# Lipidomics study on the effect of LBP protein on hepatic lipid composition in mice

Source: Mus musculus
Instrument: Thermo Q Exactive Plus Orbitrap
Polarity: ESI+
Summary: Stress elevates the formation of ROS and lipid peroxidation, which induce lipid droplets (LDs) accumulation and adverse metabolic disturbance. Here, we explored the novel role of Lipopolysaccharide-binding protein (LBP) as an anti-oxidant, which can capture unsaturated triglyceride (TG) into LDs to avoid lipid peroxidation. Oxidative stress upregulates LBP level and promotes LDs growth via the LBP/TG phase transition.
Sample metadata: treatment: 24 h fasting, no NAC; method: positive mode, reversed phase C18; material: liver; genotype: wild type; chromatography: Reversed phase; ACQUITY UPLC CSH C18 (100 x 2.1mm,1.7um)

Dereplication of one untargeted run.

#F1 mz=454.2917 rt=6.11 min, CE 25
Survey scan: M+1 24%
155.010 6 C3H8O5P+
177.895 3
223.279 3
264.268 19 C18H34N+ loss of C3H11O7P
282.278 10
301.216 4
313.273 100 C19H37O3+ loss of C2H8NO4P
382.764 3
393.240 5 C19H38O6P+ loss of C2H7NO
Interpretation: Level 3: LPE 16:0 | C21H44NO7P | [M+H]+. Branching and the place of the chain on the backbone are not determined.

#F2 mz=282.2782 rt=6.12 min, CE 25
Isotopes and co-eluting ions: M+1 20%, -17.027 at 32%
81.070 9 C6H9+
83.086 14 C6H11+ loss of C12H25NO
95.086 9 C7H11+ loss of C11H25NO
97.101 12 C7H13+ loss of C11H23NO
100.076 6 C5H10NO+ loss of C13H26
109.101 6 C8H13+ loss of C10H23NO
111.117 10 C8H15+ loss of C10H21NO
114.091 7 C6H12NO+ loss of C12H24
121.101 5 C9H13+ loss of C9H23NO
123.117 5 C9H15+ loss of C9H21NO
135.116 8 C10H15+ loss of C8H21NO
149.132 11 C11H17+ loss of C7H19NO
156.138 4 C9H18NO+ loss of C9H18
177.164 5
226.215 4
247.241 17 C18H31+ loss of H2O + NH3
265.253 19 C18H33O+ loss of NH3
282.278 100 C18H36NO+ (precursor)
Interpretation: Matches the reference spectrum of FA 18:1 amide: C18H35NO, ion [M+H]+. The chain is known only by its carbons and double bonds.

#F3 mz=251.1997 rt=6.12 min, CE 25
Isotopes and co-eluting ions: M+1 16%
81.070 22 C6H9+ loss of C10H18O2
93.070 26 C7H9+ loss of C9H18O2
95.086 25 C7H11+ loss of C9H16O2
98.984 16
105.070 16 C8H9+ loss of C8H18O2
107.085 22 C8H11+ loss of C8H16O2
109.101 20 C8H13+ loss of C8H14O2
119.086 16 C9H11+ loss of C7H16O2
121.101 34 C9H13+ loss of C7H14O2
133.101 21 C10H13+ loss of C6H14O2
135.080 20
135.117 22 C10H15+ loss of C6H12O2
149.096 19 C10H13O+ loss of C6H14O
149.133 19 C11H17+ loss of C5H10O2
215.179 37 C16H23+ loss of 2 H2O
233.190 26 C16H25O+ loss of H2O
241.986 18
251.201 100 C16H27O2+ (precursor)
Interpretation: The ion is C16H27O2+.

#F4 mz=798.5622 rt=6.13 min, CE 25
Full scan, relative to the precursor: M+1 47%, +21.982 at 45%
86.097 4
184.073 100 C5H15NO4P+
780.552 7 C44H79NO8P+ loss of H2O
798.562 3 C44H81NO9P+ (precursor)
Interpretation: Lipid PC 36:4;O (C44H80NO9P, [M+H]+); chains and positions are not fixed.

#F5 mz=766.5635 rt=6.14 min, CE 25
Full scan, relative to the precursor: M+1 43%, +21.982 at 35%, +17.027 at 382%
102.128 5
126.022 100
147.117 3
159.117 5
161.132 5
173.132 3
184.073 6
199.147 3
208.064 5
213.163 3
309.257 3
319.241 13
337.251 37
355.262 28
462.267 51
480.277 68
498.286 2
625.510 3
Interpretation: Unknown.

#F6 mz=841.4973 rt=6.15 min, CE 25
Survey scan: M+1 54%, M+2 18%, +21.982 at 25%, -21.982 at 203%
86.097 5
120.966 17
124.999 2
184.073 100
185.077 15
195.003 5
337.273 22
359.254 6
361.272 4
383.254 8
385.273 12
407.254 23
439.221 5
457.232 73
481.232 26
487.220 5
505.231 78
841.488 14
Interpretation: No confident match or formula.

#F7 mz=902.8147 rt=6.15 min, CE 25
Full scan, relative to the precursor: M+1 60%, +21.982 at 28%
81.070 11 C6H9+
83.086 6 C6H11+
95.086 12 C7H11+
109.101 8 C8H13+
121.101 7 C9H13+
135.117 6 C10H15+
184.073 15
265.253 9 C18H33O+
293.211 9 C18H29O3+
341.303 13
575.501 6
601.521 17 C39H69O4+
602.522 11
603.533 100 C39H71O4+
604.542 7
605.551 20 C39H73O4+
625.518 8
642.514 6
Interpretation: [M+NH4]+ of TG 54:3, C57H104O6 (rule-based lipid annotation). Sum composition; the individual chains are not resolved.

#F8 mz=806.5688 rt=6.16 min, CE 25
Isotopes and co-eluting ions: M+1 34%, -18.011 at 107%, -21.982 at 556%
86.097 5 C5H12N+
125.000 2
184.073 100 C5H15NO4P+
623.467 3
665.511 5 C36H74O8P+ loss of C10H7N
747.460 2
806.564 8 C46H81NO8P+ (precursor)
Interpretation: Lipid PC 38:6 (C46H80NO8P, [M+H]+); chains and positions are not fixed.

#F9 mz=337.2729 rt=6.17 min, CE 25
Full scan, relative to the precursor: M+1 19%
79.055 4 C6H7+
81.070 25 C6H9+
83.086 11 C6H11+
93.070 6 C7H9+
95.086 23 C7H11+
97.101 9 C7H13+
105.070 3 C8H9+
107.085 5 C8H11+
109.101 12 C8H13+
121.101 6 C9H13+
123.117 9 C9H15+
133.101 4 C10H13+
135.117 4 C10H15+
137.132 4 C10H17+
147.117 3 C11H15+ loss of C10H22O3
161.132 3 C12H17+ loss of C9H20O3
263.237 4 C18H31O+ loss of C3H6O2
337.274 100 C21H37O3+ (precursor)
Interpretation: The ion is C21H37O3+. Possibly formed in the source.

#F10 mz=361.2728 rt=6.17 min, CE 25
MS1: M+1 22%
79.055 44 C6H7+
81.070 55 C6H9+
91.054 61 C7H7+
93.070 60 C7H9+
95.086 56 C7H11+
97.065 20 C6H9O+
105.070 35 C8H9+
107.086 32 C8H11+
109.101 19 C8H13+
119.085 56 C9H11+
121.101 37 C9H13+
129.055 51 C6H9O3+
131.085 30 C10H11+
133.101 33 C10H13+
147.117 23 C11H15+
203.178 36
269.226 18 C20H29+ loss of C3H8O3
361.273 100 C23H37O3+ (precursor)
Interpretation: The ion is C23H37O3+. Possibly formed in the source.

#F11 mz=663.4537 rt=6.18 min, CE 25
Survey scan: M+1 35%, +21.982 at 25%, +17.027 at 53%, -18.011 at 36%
383.139 3
439.203 20 C26H32O4P+
495.265 100 C30H40O4P+ loss of C12H24
551.327 71 C34H48O4P+ loss of C8H16
607.390 39 C38H56O4P+ loss of C4H8
663.453 16 C42H64O4P+ (precursor)
Interpretation: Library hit: Tris(2,4-di-tert-butylphenyl)phosphate; C42H63O4P; [M+H]+; CC(C)(C)c1ccc(OP(=O)(Oc2ccc(C(C)(C)C)cc2C(C)(C)C)Oc2ccc(C(C)(C)C)cc2C(C)(C)C)c(C(C)(C)C)c1.

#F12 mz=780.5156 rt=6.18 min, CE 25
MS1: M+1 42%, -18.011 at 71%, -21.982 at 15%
81.070 2
86.097 6 C5H12N+
95.086 3
109.101 2
125.000 2
146.981 3
184.073 100 C5H15NO4P+
301.219 3
313.273 7
367.284 2
597.481 4
621.488 10
639.495 14
721.469 3
Interpretation: The ion is C43H75NO9P+.

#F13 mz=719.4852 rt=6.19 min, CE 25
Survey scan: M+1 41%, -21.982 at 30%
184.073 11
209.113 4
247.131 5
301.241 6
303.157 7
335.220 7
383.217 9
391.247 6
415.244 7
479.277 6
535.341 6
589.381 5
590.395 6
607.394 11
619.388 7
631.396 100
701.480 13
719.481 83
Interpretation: Unknown.

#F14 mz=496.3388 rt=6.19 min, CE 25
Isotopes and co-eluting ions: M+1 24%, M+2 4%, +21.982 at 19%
86.097 6 C5H12N+
104.107 73 C5H14NO+
184.073 100 C5H15NO4P+
313.273 3
478.328 15 C24H49NO6P+ loss of H2O
496.339 44 C24H51NO7P+ (precursor)
Interpretation: Lipid: LPC 16:0 (C24H50NO7P, [M+H]+).

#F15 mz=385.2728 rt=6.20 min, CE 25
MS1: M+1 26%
79.055 36 C6H7+
81.070 39 C6H9+
91.054 39 C7H7+
93.070 47 C7H9+
95.086 33 C7H11+
105.070 33 C8H9+
107.086 19 C8H11+
109.101 13 C8H13+
117.070 16 C9H9+
119.086 32 C9H11+
121.101 14 C9H13+
129.070 9 C10H9+
131.085 23 C10H11+
133.101 20 C10H13+
145.101 24 C11H13+
147.117 11 C11H15+
159.117 11 C12H15+
385.273 100 C25H37O3+ (precursor)
Interpretation: The ion is C25H37O3+. Possibly formed in the source.

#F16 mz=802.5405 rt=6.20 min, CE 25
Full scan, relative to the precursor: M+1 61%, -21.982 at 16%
86.097 5 C5H12N+
125.000 2
184.073 100 C5H15NO4P+
337.273 4 C21H37O3+
338.276 3
643.470 2
Interpretation: phosphatidylcholine; PC 38:8; C46H76NO8P; [M+H]+.

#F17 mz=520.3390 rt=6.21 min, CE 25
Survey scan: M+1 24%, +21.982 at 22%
86.097 3
104.107 9 C5H14NO+
184.073 100 C5H15NO4P+
502.330 3
520.338 7 C26H51NO7P+ (precursor)
Interpretation: lysophosphatidylcholine; LPC 18:2; C26H50NO7P; [M+H]+. Double-bond position and branching are not determined.

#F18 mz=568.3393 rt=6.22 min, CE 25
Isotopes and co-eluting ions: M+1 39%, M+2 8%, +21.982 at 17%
86.097 4 C5H12N+
104.107 13 C5H14NO+
105.110 2
125.000 2
184.073 100 C5H15NO4P+
337.272 3
568.339 4 C30H51NO7P+ (precursor)
Interpretation: lysophosphatidylcholine; LPC 22:6; C30H50NO7P; [M+H]+. The chain is known only by its carbons and double bonds.

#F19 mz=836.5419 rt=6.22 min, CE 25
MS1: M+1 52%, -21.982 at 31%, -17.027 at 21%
79.055 5 C6H7+
81.070 8 C6H9+
91.054 5 C7H7+
93.070 5 C7H9+
95.086 7 C7H11+
105.070 4 C8H9+
119.085 5 C9H11+
121.101 4 C9H13+
133.101 4 C10H13+
184.073 24 C5H15NO4P+
337.273 100 C21H37O3+
361.273 27 C23H37O3+
385.273 63
525.355 4 C26H54O8P+
649.349 4 C35H54O9P+ loss of C11H25NO
653.467 5
777.454 5
836.533 5
Interpretation: The ion is C46H79NO10P+.

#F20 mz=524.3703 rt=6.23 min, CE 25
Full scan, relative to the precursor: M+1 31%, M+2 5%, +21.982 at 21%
86.097 4 C5H12N+
104.107 76 C5H14NO+
184.073 100 C5H15NO4P+
301.231 2
341.304 2
506.359 14 C26H53NO6P+ loss of H2O
524.369 44 C26H55NO7P+ (precursor)
Interpretation: Fragments are those of a lysophosphatidylcholine. Mass fits LPC 18:0, C26H54NO7P, as [M+H]+. Branching and the place of the chain on the backbone are not determined.
